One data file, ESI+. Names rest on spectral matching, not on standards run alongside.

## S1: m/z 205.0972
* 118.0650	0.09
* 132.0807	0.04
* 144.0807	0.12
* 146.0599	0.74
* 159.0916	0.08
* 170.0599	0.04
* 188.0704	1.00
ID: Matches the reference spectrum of Tryptophan. Formula C11H12N2O2, ion [M+H]+, structure NC(Cc1c[nH]c2ccccc12)C(=O)O. The spectrum does not separate it from O=C(O)CNCc1c[nH]c2ccccc12. Observed at 74 s.
Fragment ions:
  m/z 118.0650 C8H8N+ (loss of C3H5NO2)
  m/z 132.0807 C9H10N+ (loss of C2H3NO2)
  m/z 144.0807 C10H10N+ (loss of CH3NO2)
  m/z 146.0599 C9H8NO+ (loss of C2H5NO)
  m/z 159.0916 C10H11N2+ (loss of CH2O2)
  m/z 170.0599 C11H8NO+ (loss of H2O + NH3)
  m/z 188.0704 C11H10NO2+ (loss of NH3)

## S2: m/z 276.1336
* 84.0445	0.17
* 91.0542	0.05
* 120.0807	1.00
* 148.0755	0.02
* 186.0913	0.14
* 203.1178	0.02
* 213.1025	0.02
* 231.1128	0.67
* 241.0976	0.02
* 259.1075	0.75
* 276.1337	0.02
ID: Ion formula C14H18N3O3+; adduct and structure open. Confidence 1.00. Observed at 96 s.
Possible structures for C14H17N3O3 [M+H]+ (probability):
  Cyclo(S-Phe-S-Gln), NC(=O)CCC1NC(=O)C(Cc2ccccc2)NC1=O, p=0.30
  none of these, p=0.70
Fragment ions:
  m/z 84.0445 C4H6NO+ (loss of C10H12N2O2)
  m/z 91.0542 C7H7+ (loss of C7H11N3O3)
  m/z 120.0807 C8H10N+ (loss of C6H8N2O3)
  m/z 186.0913 C12H12NO+ (loss of C2H6N2O2)
  m/z 231.1128 C13H15N2O2+ (loss of CH3NO)
  m/z 259.1075 C14H15N2O3+ (loss of NH3)
  m/z 276.1337 C14H18N3O3+ precursor

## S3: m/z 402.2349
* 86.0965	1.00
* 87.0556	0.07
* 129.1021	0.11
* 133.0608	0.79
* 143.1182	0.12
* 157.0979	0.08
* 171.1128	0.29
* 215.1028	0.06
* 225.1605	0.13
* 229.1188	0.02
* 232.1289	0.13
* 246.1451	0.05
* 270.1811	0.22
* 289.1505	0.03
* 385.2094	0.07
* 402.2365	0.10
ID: Ion C17H32N5O6+, likely [M+H]+ of C17H31N5O6; structure open. Confidence 1.00. Observed at 76 s.
Fragment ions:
  m/z 86.0965 C5H12N+
  m/z 87.0556 C3H7N2O+
  m/z 129.1021 C6H13N2O+
  m/z 133.0608 C4H9N2O3+
  m/z 143.1182 C7H15N2O+
  m/z 157.0979 C7H13N2O2+
  m/z 171.1128 C8H15N2O2+
  m/z 215.1028 C9H15N2O4+ (loss of C8H17N3O2)
  m/z 225.1605 C12H21N2O2+ (loss of C5H11N3O4)
  m/z 232.1289 C9H18N3O4+ (loss of C8H14N2O2)
  m/z 246.1451 C10H20N3O4+ (loss of C7H12N2O2)
  m/z 270.1811 C13H24N3O3+ (loss of C4H8N2O3)
  m/z 385.2094 C17H29N4O6+ (loss of NH3)
  m/z 402.2365 C17H32N5O6+ precursor

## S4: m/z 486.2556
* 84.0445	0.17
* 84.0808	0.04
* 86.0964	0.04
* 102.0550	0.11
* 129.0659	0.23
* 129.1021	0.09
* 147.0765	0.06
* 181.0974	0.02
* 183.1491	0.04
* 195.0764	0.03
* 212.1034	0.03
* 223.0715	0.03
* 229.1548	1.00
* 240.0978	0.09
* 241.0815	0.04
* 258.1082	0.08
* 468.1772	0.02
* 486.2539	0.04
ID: Ion formula C21H36N5O8+; adduct and structure open. Confidence 0.97. Observed at 93 s.
Fragment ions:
  m/z 84.0445 C4H6NO+
  m/z 86.0964 C5H12N+
  m/z 102.0550 C4H8NO2+
  m/z 129.0659 C5H9N2O2+
  m/z 129.1021 C6H13N2O+
  m/z 147.0765 C5H11N2O3+
  m/z 183.1491 C10H19N2O+
  m/z 229.1548 C11H21N2O3+
  m/z 240.0978 C10H14N3O4+
  m/z 258.1082 C10H16N3O5+
  m/z 486.2539 C21H36N5O8+ precursor

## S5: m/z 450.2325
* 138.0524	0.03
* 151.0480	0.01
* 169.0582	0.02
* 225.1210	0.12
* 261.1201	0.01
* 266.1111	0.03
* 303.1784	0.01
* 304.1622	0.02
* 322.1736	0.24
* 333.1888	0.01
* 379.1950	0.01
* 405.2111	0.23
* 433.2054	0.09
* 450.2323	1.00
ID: Ion C19H33N5NaO6+, likely [M+Na]+ of C19H33N5O6; structure open. Confidence 0.99. Observed at 73 s.
Possible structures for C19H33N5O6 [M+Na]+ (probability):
  CC(C)CC(NC(=O)C(C)N)C(=O)N1CCCC1C(=O)NC(CCC(N)=O)C(=O)O (in silico), p=0.14
  CCC(C)C(NC(=O)C(C)N)C(=O)N1CCCC1C(=O)NC(CCC(N)=O)C(=O)O (in silico), p=0.05
  none of these, p=0.81
Fragment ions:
  m/z 138.0524 C5H9NNaO2+
  m/z 151.0480 C5H8N2NaO2+
  m/z 169.0582 C5H10N2NaO3+
  m/z 225.1210 C9H18N2NaO3+
  m/z 266.1111 C10H17N3NaO4+ (loss of C9H16N2O2)
  m/z 405.2111 C18H30N4NaO5+ (loss of CH3NO)
  m/z 433.2054 C19H30N4NaO6+ (loss of NH3)
  m/z 450.2323 C19H33N5NaO6+ precursor

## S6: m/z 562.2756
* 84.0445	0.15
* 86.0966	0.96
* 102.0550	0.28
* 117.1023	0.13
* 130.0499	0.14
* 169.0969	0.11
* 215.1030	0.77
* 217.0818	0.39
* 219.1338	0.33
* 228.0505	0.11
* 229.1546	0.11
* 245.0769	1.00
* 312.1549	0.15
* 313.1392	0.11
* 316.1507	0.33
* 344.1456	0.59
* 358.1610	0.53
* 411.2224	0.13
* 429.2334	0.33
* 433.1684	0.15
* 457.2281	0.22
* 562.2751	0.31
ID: Ion C23H40N5O11+, likely [M+H]+ of C23H39N5O11; structure open. Confidence 0.93. Observed at 80 s.
Fragment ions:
  m/z 84.0445 C4H6NO+
  m/z 86.0966 C5H12N+
  m/z 102.0550 C4H8NO2+
  m/z 117.1023 C5H13N2O+
  m/z 130.0499 C5H8NO3+
  m/z 169.0969 C8H13N2O2+
  m/z 215.1030 C9H15N2O4+
  m/z 217.0818 C8H13N2O5+
  m/z 219.1338 C9H19N2O4+
  m/z 229.1546 C11H21N2O3+
  m/z 245.0769 C9H13N2O6+
  m/z 312.1549 C14H22N3O5+
  m/z 313.1392 C14H21N2O6+
  m/z 316.1507 C13H22N3O6+
  m/z 344.1456 C14H22N3O7+
  m/z 358.1610 C15H24N3O7+
  m/z 457.2281 C20H33N4O8+ (loss of C3H7NO3)
  m/z 562.2751 C23H40N5O11+ precursor

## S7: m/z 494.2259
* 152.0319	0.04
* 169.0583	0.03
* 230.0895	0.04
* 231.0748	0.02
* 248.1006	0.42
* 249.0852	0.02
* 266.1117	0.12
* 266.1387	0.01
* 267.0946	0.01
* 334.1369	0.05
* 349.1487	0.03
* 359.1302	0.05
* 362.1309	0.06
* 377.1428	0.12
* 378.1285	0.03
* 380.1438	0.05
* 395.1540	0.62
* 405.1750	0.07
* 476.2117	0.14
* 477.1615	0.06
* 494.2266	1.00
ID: Unassigned. Observed at 77 s.

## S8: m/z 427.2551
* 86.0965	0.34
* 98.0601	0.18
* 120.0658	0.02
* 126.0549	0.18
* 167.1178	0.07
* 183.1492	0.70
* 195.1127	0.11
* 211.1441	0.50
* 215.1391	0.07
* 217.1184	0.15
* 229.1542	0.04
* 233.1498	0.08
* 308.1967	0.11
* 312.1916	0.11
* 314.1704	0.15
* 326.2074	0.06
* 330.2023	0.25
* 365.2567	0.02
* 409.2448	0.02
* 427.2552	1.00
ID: Ion formula C20H35N4O6+; adduct and structure open. May be an in-source fragment. Confidence 1.00. Observed at 94 s.
Fragment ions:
  m/z 86.0965 C5H12N+
  m/z 98.0601 C5H8NO+
  m/z 126.0549 C6H8NO2+
  m/z 167.1178 C9H15N2O+
  m/z 183.1492 C10H19N2O+
  m/z 195.1127 C10H15N2O2+
  m/z 211.1441 C11H19N2O2+
  m/z 215.1391 C10H19N2O3+
  m/z 217.1184 C9H17N2O4+
  m/z 229.1542 C11H21N2O3+ (loss of C9H14N2O3)
  m/z 233.1498 C10H21N2O4+ (loss of C10H14N2O2)
  m/z 308.1967 C16H26N3O3+ (loss of C4H9NO3)
  m/z 312.1916 C15H26N3O4+ (loss of C5H9NO2)
  m/z 314.1704 C14H24N3O5+ (loss of C6H11NO)
  m/z 326.2074 C16H28N3O4+ (loss of C4H7NO2)
  m/z 330.2023 C15H28N3O5+ (loss of C5H7NO)
  m/z 427.2552 C20H35N4O6+ precursor

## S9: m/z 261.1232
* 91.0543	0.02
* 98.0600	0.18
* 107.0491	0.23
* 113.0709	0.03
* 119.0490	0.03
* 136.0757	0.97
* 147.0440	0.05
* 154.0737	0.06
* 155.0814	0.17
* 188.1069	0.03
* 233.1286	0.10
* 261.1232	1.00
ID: cyclo(tyrosyl-prolyl), C14H16N2O3, [M+H]+, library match (level 2). SMILES O=C1C(Cc2ccc(O)cc2)N=C(O)C2CCCN12. Observed at 95 s.
Fragment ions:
  m/z 98.0600 C5H8NO+ (loss of C9H9NO2)
  m/z 107.0491 C7H7O+ hydroxybenzyl
  m/z 113.0709 C5H9N2O+ (loss of C9H8O2)
  m/z 119.0490 C8H7O+ (loss of C6H10N2O2)
  m/z 136.0757 C8H10NO+ tyrosine immonium
  m/z 147.0440 C9H7O2+ (loss of C5H10N2O)
  m/z 155.0814 C7H11N2O2+ from *C1N=C(O)C2CCCN2C1=O
  m/z 188.1069 C12H14NO+ (loss of C2H3NO2)
  m/z 233.1286 C13H17N2O2+ (loss of CO)
  m/z 261.1232 C14H17N2O3+ precursor

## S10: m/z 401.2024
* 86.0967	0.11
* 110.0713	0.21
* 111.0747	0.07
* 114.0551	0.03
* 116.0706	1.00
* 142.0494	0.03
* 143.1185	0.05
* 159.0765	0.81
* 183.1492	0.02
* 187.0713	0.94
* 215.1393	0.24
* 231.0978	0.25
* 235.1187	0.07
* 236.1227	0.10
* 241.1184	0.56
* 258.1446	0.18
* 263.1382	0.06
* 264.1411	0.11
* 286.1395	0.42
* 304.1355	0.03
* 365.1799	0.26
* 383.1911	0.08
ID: Ion C17H29N4O7+, likely [M+H]+ of C17H28N4O7; structure open. Confidence 0.96. Observed at 92 s.
Fragment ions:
  m/z 86.0967 C5H12N+
  m/z 110.0713 C5H8N3+
  m/z 116.0706 C5H10NO2+
  m/z 143.1185 C7H15N2O+
  m/z 159.0765 C6H11N2O3+
  m/z 187.0713 C7H11N2O4+
  m/z 215.1393 C10H19N2O3+ (loss of C7H10N2O4)
  m/z 231.0978 C9H15N2O5+ (loss of C8H14N2O2)
  m/z 241.1184 C11H17N2O4+ (loss of C6H12N2O3)
  m/z 258.1446 C11H20N3O4+ (loss of C6H9NO3)
  m/z 263.1382 C14H19N2O3+ (loss of C3H10N2O4)
  m/z 286.1395 C12H20N3O5+ (loss of C5H9NO2)
  m/z 383.1911 C17H27N4O6+ (loss of H2O)

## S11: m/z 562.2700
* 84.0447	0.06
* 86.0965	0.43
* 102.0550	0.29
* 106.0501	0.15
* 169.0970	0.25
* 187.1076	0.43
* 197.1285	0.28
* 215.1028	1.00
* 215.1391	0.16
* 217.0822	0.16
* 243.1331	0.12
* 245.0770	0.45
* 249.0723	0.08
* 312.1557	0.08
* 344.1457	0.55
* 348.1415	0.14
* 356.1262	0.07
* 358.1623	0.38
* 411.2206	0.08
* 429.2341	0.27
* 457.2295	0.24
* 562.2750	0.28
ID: Ion C23H40N5O11+, likely [M+H]+ of C23H39N5O11; structure open. Confidence 0.98. Observed at 92 s.
Possible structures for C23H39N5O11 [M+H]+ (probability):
  CCC(C)C(NC(=O)C(CCC(=O)O)NC(=O)C(CC(=O)O)NC(=O)C(N)C(C)C)C(=O)NC(CO)C(=O)O (in silico), p=0.06
  CC(C)CC(NC(=O)C(CCC(=O)O)NC(=O)C(CC(=O)O)NC(=O)C(N)C(C)C)C(=O)NC(CO)C(=O)O (in silico), p=0.04
  none of these, p=0.90
Fragment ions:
  m/z 84.0447 C4H6NO+
  m/z 86.0965 C5H12N+
  m/z 102.0550 C4H8NO2+
  m/z 106.0501 C3H8NO3+
  m/z 169.0970 C8H13N2O2+
  m/z 187.1076 C8H15N2O3+
  m/z 197.1285 C10H17N2O2+
  m/z 215.1028 C9H15N2O4+
  m/z 215.1391 C10H19N2O3+
  m/z 217.0822 C8H13N2O5+
  m/z 243.1331 C11H19N2O4+
  m/z 245.0770 C9H13N2O6+
  m/z 249.0723 C8H13N2O7+
  m/z 312.1557 C14H22N3O5+
  m/z 344.1457 C14H22N3O7+
  m/z 457.2295 C20H33N4O8+ (loss of C3H7NO3)
  m/z 562.2750 C23H40N5O11+ precursor

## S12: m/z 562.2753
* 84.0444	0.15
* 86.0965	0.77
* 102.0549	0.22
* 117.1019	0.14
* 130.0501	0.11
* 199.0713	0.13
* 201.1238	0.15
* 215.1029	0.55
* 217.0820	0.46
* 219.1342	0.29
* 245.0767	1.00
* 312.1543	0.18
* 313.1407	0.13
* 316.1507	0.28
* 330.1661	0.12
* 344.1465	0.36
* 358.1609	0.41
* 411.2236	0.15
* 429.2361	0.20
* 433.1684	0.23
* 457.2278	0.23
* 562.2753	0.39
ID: Ion C23H40N5O11+, likely [M+H]+ of C23H39N5O11; structure open. Confidence 0.93. Observed at 78 s.
Fragment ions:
  m/z 84.0444 C4H6NO+
  m/z 86.0965 C5H12N+
  m/z 102.0549 C4H8NO2+
  m/z 117.1019 C5H13N2O+
  m/z 130.0501 C5H8NO3+
  m/z 199.0713 C8H11N2O4+
  m/z 201.1238 C9H17N2O3+
  m/z 215.1029 C9H15N2O4+
  m/z 217.0820 C8H13N2O5+
  m/z 219.1342 C9H19N2O4+
  m/z 245.0767 C9H13N2O6+
  m/z 312.1543 C14H22N3O5+
  m/z 313.1407 C14H21N2O6+
  m/z 316.1507 C13H22N3O6+
  m/z 330.1661 C14H24N3O6+
  m/z 358.1609 C15H24N3O7+
  m/z 457.2278 C20H33N4O8+ (loss of C3H7NO3)
  m/z 562.2753 C23H40N5O11+ precursor

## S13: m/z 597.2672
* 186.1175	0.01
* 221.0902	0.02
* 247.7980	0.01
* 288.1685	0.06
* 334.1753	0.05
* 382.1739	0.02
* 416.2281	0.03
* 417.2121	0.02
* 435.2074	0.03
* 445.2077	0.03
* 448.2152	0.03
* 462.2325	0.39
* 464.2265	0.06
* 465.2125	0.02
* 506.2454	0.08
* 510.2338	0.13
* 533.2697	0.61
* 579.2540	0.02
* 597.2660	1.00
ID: No confident match or formula. Observed at 92 s.

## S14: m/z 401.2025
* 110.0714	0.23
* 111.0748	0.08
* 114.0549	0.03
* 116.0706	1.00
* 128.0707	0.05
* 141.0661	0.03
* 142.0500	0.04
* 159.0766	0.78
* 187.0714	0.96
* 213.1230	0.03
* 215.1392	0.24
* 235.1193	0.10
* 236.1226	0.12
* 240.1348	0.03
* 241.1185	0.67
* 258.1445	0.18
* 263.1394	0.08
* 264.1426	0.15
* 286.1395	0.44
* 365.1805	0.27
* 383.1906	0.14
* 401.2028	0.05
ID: Ion C17H29N4O7+, likely [M+H]+ of C17H28N4O7; structure open. Likely class: Carboxylic acids and derivatives. Confidence 0.96. Observed at 86 s.
Fragment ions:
  m/z 110.0714 C5H8N3+
  m/z 116.0706 C5H10NO2+
  m/z 128.0707 C6H10NO2+
  m/z 159.0766 C6H11N2O3+
  m/z 187.0714 C7H11N2O4+
  m/z 215.1392 C10H19N2O3+ (loss of C7H10N2O4)
  m/z 235.1193 C11H15N4O2+ (loss of C6H14O5)
  m/z 241.1185 C11H17N2O4+ (loss of C6H12N2O3)
  m/z 258.1445 C11H20N3O4+ (loss of C6H9NO3)
  m/z 263.1394 C14H19N2O3+ (loss of C3H10N2O4)
  m/z 286.1395 C12H20N3O5+ (loss of C5H9NO2)
  m/z 365.1805 C17H25N4O5+ (loss of 2 H2O)
  m/z 383.1906 C17H27N4O6+ (loss of H2O)
  m/z 401.2028 C17H29N4O7+ precursor

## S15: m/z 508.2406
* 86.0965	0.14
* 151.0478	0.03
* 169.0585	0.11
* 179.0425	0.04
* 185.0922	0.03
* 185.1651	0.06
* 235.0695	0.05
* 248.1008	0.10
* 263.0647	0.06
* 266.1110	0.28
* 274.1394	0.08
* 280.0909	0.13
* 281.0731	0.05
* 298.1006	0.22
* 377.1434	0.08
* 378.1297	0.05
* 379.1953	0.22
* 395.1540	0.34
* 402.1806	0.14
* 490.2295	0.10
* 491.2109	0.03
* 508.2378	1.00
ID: Ion C21H35N5NaO8+, likely [M+Na]+ of C21H35N5O8; structure open. Confidence 0.94. Observed at 90 s.
Fragment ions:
  m/z 86.0965 C5H12N+
  m/z 151.0478 C5H8N2NaO2+
  m/z 169.0585 C5H10N2NaO3+
  m/z 179.0425 C6H8N2NaO3+
  m/z 185.0922 C8H13N2O3+
  m/z 185.1651 C10H21N2O+
  m/z 235.0695 C9H12N2NaO4+
  m/z 248.1008 C10H15N3NaO3+
  m/z 266.1110 C10H17N3NaO4+
  m/z 274.1394 C11H20N3O5+
  m/z 280.0909 C10H15N3NaO5+
  m/z 377.1434 C15H22N4NaO6+ (loss of C6H13NO2)
  m/z 379.1953 C16H28N4NaO5+ (loss of C5H7NO3)
  m/z 395.1540 C15H24N4NaO7+ (loss of C6H11NO)
  m/z 490.2295 C21H33N5NaO7+ (loss of H2O)
  m/z 491.2109 C21H32N4NaO8+ (loss of NH3)
  m/z 508.2378 C21H35N5NaO8+ precursor

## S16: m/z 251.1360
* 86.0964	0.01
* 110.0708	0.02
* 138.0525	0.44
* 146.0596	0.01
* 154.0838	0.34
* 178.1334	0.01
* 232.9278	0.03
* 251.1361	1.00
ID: Ion C11H20N2NaO3+, likely [M+Na]+ of C11H20N2O3; structure open. Confidence 0.99. Observed at 70 s.
Possible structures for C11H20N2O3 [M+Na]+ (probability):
  Leucylproline, CC(C)CC(N)C(=O)N1CCCC1C(=O)O, p=0.20
  H-Ile-Pro-OH, CCC(C)C(N)C(=O)N1CCCC1C(=O)O, p=0.13
  Pro-ile, CCC(C)C(NC(=O)C1CCCN1)C(=O)O, p=0.05
  none of these, p=0.62
Fragment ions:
  m/z 138.0525 C5H9NNaO2+ (loss of C6H11NO)
  m/z 154.0838 C6H13NNaO2+ (loss of C5H7NO)
  m/z 251.1361 C11H20N2NaO3+ precursor

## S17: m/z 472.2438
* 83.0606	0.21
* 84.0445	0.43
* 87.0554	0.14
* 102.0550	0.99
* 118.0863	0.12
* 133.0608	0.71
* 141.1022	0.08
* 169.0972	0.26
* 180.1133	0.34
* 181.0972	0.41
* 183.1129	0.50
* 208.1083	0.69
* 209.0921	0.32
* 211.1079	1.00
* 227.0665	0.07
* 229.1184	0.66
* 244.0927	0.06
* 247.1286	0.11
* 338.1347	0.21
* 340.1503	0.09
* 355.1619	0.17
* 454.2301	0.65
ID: Formula only (level 4): C25H33N3O6, [M+H]+. Observed at 85 s.
Fragment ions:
  m/z 83.0606 C4H7N2+
  m/z 84.0445 C4H6NO+
  m/z 87.0554 C3H7N2O+
  m/z 102.0550 C4H8NO2+
  m/z 118.0863 C5H12NO2+
  m/z 133.0608 C4H9N2O3+
  m/z 141.1022 C7H13N2O+
  m/z 169.0972 C8H13N2O2+
  m/z 180.1133 C9H14N3O+
  m/z 181.0972 C9H13N2O2+
  m/z 183.1129 C9H15N2O2+
  m/z 208.1083 C10H14N3O2+
  m/z 209.0921 C10H13N2O3+
  m/z 211.1079 C10H15N2O3+
  m/z 227.0665 C9H11N2O5+
  m/z 229.1184 C10H17N2O4+
  m/z 244.0927 C9H14N3O5+
  m/z 247.1286 C10H19N2O5+
  m/z 338.1347 C15H20N3O6+ (loss of C10H14)
  m/z 340.1503 C15H22N3O6+ (loss of C10H12)

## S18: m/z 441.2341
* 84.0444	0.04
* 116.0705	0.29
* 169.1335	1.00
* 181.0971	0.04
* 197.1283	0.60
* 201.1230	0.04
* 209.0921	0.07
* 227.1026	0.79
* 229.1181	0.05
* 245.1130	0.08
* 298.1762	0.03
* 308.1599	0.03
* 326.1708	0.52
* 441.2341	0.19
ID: Ion C20H33N4O7+, likely [M+H]+ of C20H32N4O7; structure open. Confidence 1.00. Observed at 71 s.
Possible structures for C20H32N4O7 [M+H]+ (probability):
  CC(C)C(NC(=O)C1CCCN1)C(=O)NC(CCC(=O)O)C(=O)N1CCCC1C(=O)O (in silico), p=0.22
  none of these, p=0.78
Fragment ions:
  m/z 84.0444 C4H6NO+
  m/z 116.0705 C5H10NO2+
  m/z 169.1335 C9H17N2O+
  m/z 181.0971 C9H13N2O2+
  m/z 197.1283 C10H17N2O2+
  m/z 209.0921 C10H13N2O3+
  m/z 227.1026 C10H15N2O4+
  m/z 229.1181 C10H17N2O4+
  m/z 245.1130 C10H17N2O5+ (loss of C10H16N2O2)
  m/z 326.1708 C15H24N3O5+ (loss of C5H9NO2)
  m/z 441.2341 C20H33N4O7+ precursor

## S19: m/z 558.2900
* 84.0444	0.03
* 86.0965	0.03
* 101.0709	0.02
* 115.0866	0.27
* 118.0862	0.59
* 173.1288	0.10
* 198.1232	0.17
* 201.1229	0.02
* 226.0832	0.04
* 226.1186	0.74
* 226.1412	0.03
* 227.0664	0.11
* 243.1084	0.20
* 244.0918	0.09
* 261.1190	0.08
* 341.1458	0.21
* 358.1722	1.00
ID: Ion C23H40N7O9+, likely [M+H]+ of C23H39N7O9; structure open. Likely class: Polypeptides. Confidence 0.98. Observed at 70 s.
Possible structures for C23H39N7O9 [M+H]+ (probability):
  CC(C)CC(NC(=O)C(N)CO)C(=O)N1CCCC1C(=O)NC(CCC(N)=O)C(=O)NC(CC(N)=O)C(=O)O, p=0.16
  CCC(C)C(NC(=O)C(N)CO)C(=O)N1CCCC1C(=O)NC(CCC(N)=O)C(=O)NC(CC(N)=O)C(=O)O (in silico), p=0.09
  none of these, p=0.75
Fragment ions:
  m/z 115.0866 C5H11N2O+
  m/z 118.0862 C5H12NO2+
  m/z 173.1288 C8H17N2O2+
  m/z 198.1232 C9H16N3O2+
  m/z 226.1186 C10H16N3O3+
  m/z 227.0664 C9H11N2O5+
  m/z 244.0918 C9H14N3O5+
  m/z 261.1190 C9H17N4O5+
  m/z 341.1458 C14H21N4O6+
  m/z 358.1722 C14H24N5O6+

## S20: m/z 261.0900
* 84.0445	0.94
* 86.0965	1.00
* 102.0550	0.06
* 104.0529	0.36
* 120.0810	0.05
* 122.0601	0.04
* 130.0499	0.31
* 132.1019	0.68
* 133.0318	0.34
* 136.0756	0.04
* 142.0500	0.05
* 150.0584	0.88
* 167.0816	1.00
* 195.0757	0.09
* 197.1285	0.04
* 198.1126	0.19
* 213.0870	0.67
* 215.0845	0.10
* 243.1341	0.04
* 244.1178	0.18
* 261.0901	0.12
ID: Level 2: PyroGlu-Met | C10H16N2O4S | [M+H]+ | CSCCC(NC(=O)C1CCC(=O)N1)C(=O)O. Observed at 77 s.
Fragment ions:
  m/z 84.0445 C4H6NO+ from *C1CCC(=O)N1
  m/z 86.0965 C5H12N+ (loss of C5H5NO4S)
  m/z 102.0550 C4H8NO2+ (loss of C6H9NO2S)
  m/z 104.0529 C4H10NS+ (loss of C6H7NO4)
  m/z 120.0810 C8H10N+ (loss of C2H7NO4S)
  m/z 122.0601 C7H8NO+ (loss of C3H9NO3S)
  m/z 130.0499 C5H8NO3+ (loss of C5H9NOS)
  m/z 132.1019 C6H14NO2+ (loss of C4H3NO2S)
  m/z 133.0318 C5H9O2S+ from *C(CCSC)C(=O)O
  m/z 150.0584 C5H12NO2S+ from *NC(CCSC)C(=O)O
  m/z 167.0816 C8H11N2O2+ (loss of C2H6O2S)
  m/z 195.0757 C9H11N2O3+ (loss of CH6OS)
  m/z 198.1126 C10H16NO3+ (loss of HNOS)
  m/z 213.0870 C9H13N2O4+ (loss of CH4S)
  m/z 215.0845 C9H15N2O2S+ (loss of CH2O2)
  m/z 261.0901 C10H17N2O4S+ precursor

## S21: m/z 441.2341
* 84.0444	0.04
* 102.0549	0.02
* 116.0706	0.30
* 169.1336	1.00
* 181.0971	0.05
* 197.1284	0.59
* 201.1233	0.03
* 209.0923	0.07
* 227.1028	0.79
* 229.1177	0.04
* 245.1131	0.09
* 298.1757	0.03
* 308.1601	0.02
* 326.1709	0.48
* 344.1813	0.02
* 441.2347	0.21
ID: Ion C20H33N4O7+, likely [M+H]+ of C20H32N4O7; structure open. Confidence 1.00. Observed at 77 s.
Possible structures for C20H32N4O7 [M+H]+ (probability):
  CC(C)C(NC(=O)C1CCCN1)C(=O)NC(CCC(=O)O)C(=O)N1CCCC1C(=O)O (in silico), p=0.22
  none of these, p=0.78
Fragment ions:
  m/z 84.0444 C4H6NO+
  m/z 116.0706 C5H10NO2+
  m/z 169.1336 C9H17N2O+
  m/z 181.0971 C9H13N2O2+
  m/z 197.1284 C10H17N2O2+
  m/z 209.0923 C10H13N2O3+
  m/z 227.1028 C10H15N2O4+
  m/z 229.1177 C10H17N2O4+
  m/z 245.1131 C10H17N2O5+ (loss of C10H16N2O2)
  m/z 326.1709 C15H24N3O5+ (loss of C5H9NO2)
  m/z 441.2347 C20H33N4O7+ precursor

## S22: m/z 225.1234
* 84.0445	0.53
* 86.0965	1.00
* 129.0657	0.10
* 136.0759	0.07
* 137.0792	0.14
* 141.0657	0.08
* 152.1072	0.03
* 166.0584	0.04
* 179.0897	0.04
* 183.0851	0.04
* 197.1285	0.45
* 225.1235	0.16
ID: Ion formula C11H17N2O3+; adduct and structure open. Confidence 1.00. Observed at 79 s.
Possible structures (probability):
  Pyroglutamylleucine, CC(C)CC(NC(=O)C1CCC(=O)N1)C(=O)O as [M+H-H2O]+, p=0.14
  CC(C)CC1NC(=O)C(CCC(=O)O)NC1=O as [M+H-H2O]+, p=0.13
  CC(C)CC1NC(=O)C2CC(=O)CN2C1=O as [M+H]+ (in silico), p=0.03
  none of these, p=0.70
Fragment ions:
  m/z 84.0445 C4H6NO+ (loss of C7H11NO2)
  m/z 86.0965 C5H12N+ (loss of C6H5NO3)
  m/z 129.0657 C5H9N2O2+ (loss of C6H8O)
  m/z 136.0759 C8H10NO+ (loss of C3H7NO2)
  m/z 141.0657 C6H9N2O2+ (loss of C5H8O)
  m/z 197.1285 C10H17N2O2+ (loss of CO)
  m/z 225.1235 C11H17N2O3+ precursor

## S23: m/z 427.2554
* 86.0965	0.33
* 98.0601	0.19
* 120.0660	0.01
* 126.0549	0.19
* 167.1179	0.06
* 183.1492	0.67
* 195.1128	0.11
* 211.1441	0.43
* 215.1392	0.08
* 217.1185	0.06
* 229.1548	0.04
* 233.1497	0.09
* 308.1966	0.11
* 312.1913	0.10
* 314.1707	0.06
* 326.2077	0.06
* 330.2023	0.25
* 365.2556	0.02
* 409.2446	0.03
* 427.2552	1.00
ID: Ion C20H35N4O6+, likely [M+H]+ of C20H34N4O6; structure open. Confidence 1.00. Observed at 88 s.
Possible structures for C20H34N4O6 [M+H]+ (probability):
  CC(C)CC(NC(=O)C1CCCN1C(=O)C1CCCN1)C(=O)NC(C(=O)O)C(C)O (in silico), p=0.10
  CCC(C)C(NC(=O)C1CCCN1C(=O)C1CCCN1)C(=O)NC(C(=O)O)C(C)O (in silico), p=0.06
  none of these, p=0.84
Fragment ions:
  m/z 86.0965 C5H12N+
  m/z 98.0601 C5H8NO+
  m/z 126.0549 C6H8NO2+
  m/z 167.1179 C9H15N2O+
  m/z 183.1492 C10H19N2O+
  m/z 195.1128 C10H15N2O2+
  m/z 211.1441 C11H19N2O2+
  m/z 215.1392 C10H19N2O3+
  m/z 217.1185 C9H17N2O4+
  m/z 229.1548 C11H21N2O3+ (loss of C9H14N2O3)
  m/z 233.1497 C10H21N2O4+ (loss of C10H14N2O2)
  m/z 308.1966 C16H26N3O3+ (loss of C4H9NO3)
  m/z 312.1913 C15H26N3O4+ (loss of C5H9NO2)
  m/z 314.1707 C14H24N3O5+ (loss of C6H11NO)
  m/z 326.2077 C16H28N3O4+ (loss of C4H7NO2)
  m/z 330.2023 C15H28N3O5+ (loss of C5H7NO)
  m/z 409.2446 C20H33N4O5+ (loss of H2O)
  m/z 427.2552 C20H35N4O6+ precursor

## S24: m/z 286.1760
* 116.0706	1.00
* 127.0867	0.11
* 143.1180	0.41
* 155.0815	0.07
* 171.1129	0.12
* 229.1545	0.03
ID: Ion C13H24N3O4+, likely [M+H]+ of C13H23N3O4; structure open. Confidence 0.97. Observed at 88 s.
Possible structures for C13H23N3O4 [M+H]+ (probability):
  Gly-Leu-Pro, CC(C)CC(NC(=O)CN)C(=O)N1CCCC1C(=O)O, p=0.14
  Ala-Val-Pro, CC(N)C(=O)NC(C(=O)N1CCCC1C(=O)O)C(C)C, p=0.09
  Gly-Ile-Pro, CCC(C)C(NC(=O)CN)C(=O)N1CCCC1C(=O)O, p=0.06
  CC(C)CC(N)C(=O)NCC(=O)N1CCCC1C(=O)O, p=0.06
  Val-Ala-Pro, CC(NC(=O)C(N)C(C)C)C(=O)N1CCCC1C(=O)O, p=0.03
  none of these, p=0.62
Fragment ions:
  m/z 116.0706 C5H10NO2+ (loss of C8H14N2O2)
  m/z 127.0867 C6H11N2O+ (loss of C7H13NO3)
  m/z 143.1180 C7H15N2O+ (loss of C6H9NO3)
  m/z 155.0815 C7H11N2O2+ (loss of C6H13NO2)
  m/z 171.1129 C8H15N2O2+ (loss of C5H9NO2)

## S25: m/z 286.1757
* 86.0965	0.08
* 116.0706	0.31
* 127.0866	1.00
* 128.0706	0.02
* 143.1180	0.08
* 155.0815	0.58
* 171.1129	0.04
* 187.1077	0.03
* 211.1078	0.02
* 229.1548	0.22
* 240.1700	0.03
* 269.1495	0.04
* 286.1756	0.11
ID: Ion formula C13H24N3O4+; adduct and structure open. Confidence 1.00. Observed at 75 s.
Fragment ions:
  m/z 86.0965 C5H12N+
  m/z 116.0706 C5H10NO2+ (loss of C8H14N2O2)
  m/z 127.0866 C6H11N2O+ (loss of C7H13NO3)
  m/z 143.1180 C7H15N2O+ (loss of C6H9NO3)
  m/z 155.0815 C7H11N2O2+ (loss of C6H13NO2)
  m/z 171.1129 C8H15N2O2+ (loss of C5H9NO2)
  m/z 229.1548 C11H21N2O3+ (loss of C2H3NO)
  m/z 269.1495 C13H21N2O4+ (loss of NH3)
  m/z 286.1756 C13H24N3O4+ precursor

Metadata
The study covers: Pseudomonas, Bacillus
Mass spectrometer: Q Exactive
Study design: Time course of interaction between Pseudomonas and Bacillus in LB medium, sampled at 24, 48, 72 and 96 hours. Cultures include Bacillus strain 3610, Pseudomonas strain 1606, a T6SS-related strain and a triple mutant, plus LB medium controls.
Sample: medium: LB; time: 96 hours
Study: Pseud Bac timecourse
Accession: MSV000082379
